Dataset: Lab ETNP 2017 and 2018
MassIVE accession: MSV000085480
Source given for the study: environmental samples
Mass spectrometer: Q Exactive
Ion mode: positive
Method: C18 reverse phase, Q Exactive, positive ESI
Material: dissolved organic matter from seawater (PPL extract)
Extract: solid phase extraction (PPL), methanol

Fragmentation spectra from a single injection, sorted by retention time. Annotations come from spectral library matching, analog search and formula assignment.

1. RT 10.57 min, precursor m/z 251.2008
81.0701	196	C6H9+
95.0856	349	C7H11+
109.1013	287	C8H13+
121.1013	189	C9H13+
123.1170	147	C9H15+
135.1169	174	C10H15+
191.1796	999	C14H23+ loss of C2H4O2
215.1799	163	C16H23+ loss of 2 H2O
233.1904	301	C16H25O+ loss of H2O
251.2009	532	C16H27O2+ precursor
Identity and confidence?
C16H27O2+; most likely C16H26O2 as [M+H]+. No structure assigned.
Candidates for C16H26O2 [M+H]+, with the chance of each: Sclareolide, CC1(C)CCCC2(C)C1CCC1(C)OC(=O)CC12 (0.23) | none of these (0.77)

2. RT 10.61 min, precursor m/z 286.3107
76.0760	452	C3H10NO+
81.0700	24	C6H9+
85.1013	29	C6H13+
95.0855	31	C7H11+
109.1013	28	C8H13+
268.2638	107
268.2997	67	C18H38N+ loss of H2O
269.2472	28
286.3105	999	C18H40NO+ precursor
What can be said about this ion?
C18H40NO+; most likely C18H39NO as [M+H]+. No structure assigned.

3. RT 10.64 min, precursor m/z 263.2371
81.0701	721	C6H9+
93.0700	190	C7H9+
95.0856	813	C7H11+
107.0856	180	C8H11+
109.1013	517	C8H13+
121.1012	216	C9H13+
123.1169	263	C9H15+
133.1013	211	C10H13+
245.2267	426	C18H29+ loss of H2O
263.2372	999	C18H31O+ precursor
Annotation?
Ion formula C18H31O+; adduct and structure open. Class: Fatty Acyls.

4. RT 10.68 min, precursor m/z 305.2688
85.1013	236	C6H13+
89.0598	999
107.0704	106	C4H11O3+
133.0860	167
151.0967	261	C6H15O4+
Identity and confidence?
Ion formula C17H37O4+; adduct and structure open. Class: Organooxygen compounds.

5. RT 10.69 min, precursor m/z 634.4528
85.1014	210	C6H13+ (*CCCCCC)
87.0442	173	C4H7O2+
89.0598	999	C4H9O2+ (*CCOCCO)
121.0649	222	C8H9O+
133.0860	741	C6H13O3+ (*CCOCCOCCO)
165.0913	140	C10H13O2+
177.1124	228	C8H17O4+ (*CCOCCOCCOCCO)
247.2059	253	C17H27O+ (*CCOc1ccc(CCCCCCCCC)cc1)
291.2322	370	C19H31O2+ (*CCOCCOc1ccc(CCCCCCCCC)cc1)
617.4267	128	C33H61O10+ loss of NH3
Which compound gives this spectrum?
[M+NH4]+ of Nonoxynol-9 (C33H60O10); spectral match. CCCCCCCCCc1ccc(OCCOCCOCCOCCOCCOCCOCCOCCOCCO)cc1. (Benzenoids > Phenol ethers)

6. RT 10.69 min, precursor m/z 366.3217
85.1013	197	C6H13+
89.0598	999
107.0704	85	C4H11O3+
133.0860	430
151.0966	79	C6H15O4+
177.1124	103
195.1229	415	C8H19O5+
349.2954	353	C19H41O5+ loss of NH3
Which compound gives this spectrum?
C19H44NO5+; most likely C19H40O5 as [M+NH4]+. No structure assigned. Class: Organooxygen compounds.
Candidates for C19H40O5 [M+NH4]+, with the chance of each: 2-[2-[2-(2-undecoxyethoxy)ethoxy]ethoxy]ethanol, CCCCCCCCCCCOCCOCCOCCOCCO (0.49) | none of these (0.51)

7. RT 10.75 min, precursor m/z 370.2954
85.1013	249	C6H13+
89.0598	328
93.0699	97	C7H9+
121.0648	801	C8H9O+
133.0859	216
139.0754	94	C8H11O2+
147.0804	49	C10H11O+
165.0911	603	C10H13O2+
209.1173	47
227.1279	999	C12H19O4+
Which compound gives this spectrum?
C21H40NO4+; most likely C21H36O4 as [M+NH4]+. No structure assigned.
Candidates for C21H36O4 [M+NH4]+, with the chance of each: CCCCCCC(C)(C)c1ccc(OCCOCCOCCO)cc1 (0.29) | none of these (0.71)

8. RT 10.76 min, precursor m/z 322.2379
83.0856	116	C6H11+
89.0598	30
100.1121	40	C6H14N+
154.0863	697	C8H12NO2+
181.1223	390	C11H17O2+
184.0969	48	C9H14NO3+
236.1647	422	C14H22NO2+ loss of C5H10O
237.1725	132	C14H23NO2+•
266.1752	188	C15H24NO3+ loss of C4H8
322.2380	999	C19H32NO3+ precursor
Annotation?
Ion formula C19H32NO3+; adduct and structure open.
